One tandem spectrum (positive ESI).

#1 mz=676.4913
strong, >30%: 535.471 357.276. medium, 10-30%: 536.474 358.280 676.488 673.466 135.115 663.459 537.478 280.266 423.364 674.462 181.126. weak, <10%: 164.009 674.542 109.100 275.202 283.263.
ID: Level 3: PE 31:1 | C36H70NO8P | [M+H]+. tR 12.4 min.
Peak assignments: 283.263 C18H35O2+ | 535.471 C34H63O4+ | 676.488 precursor

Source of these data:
Source: Mus musculus
Mass spectrometer: Bruker impact HD (Q-TOF)
Study design: Untargeted metabolomics of maternal and fetal samples from mice at embryonic day 15.5 in a maternal immune stimulation (MIA) pregnancy model.
This injection: time: embryonic day 15.5
Title: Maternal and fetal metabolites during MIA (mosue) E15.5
Tags: pregnancy, microbiome, fetomaternal, E15.5
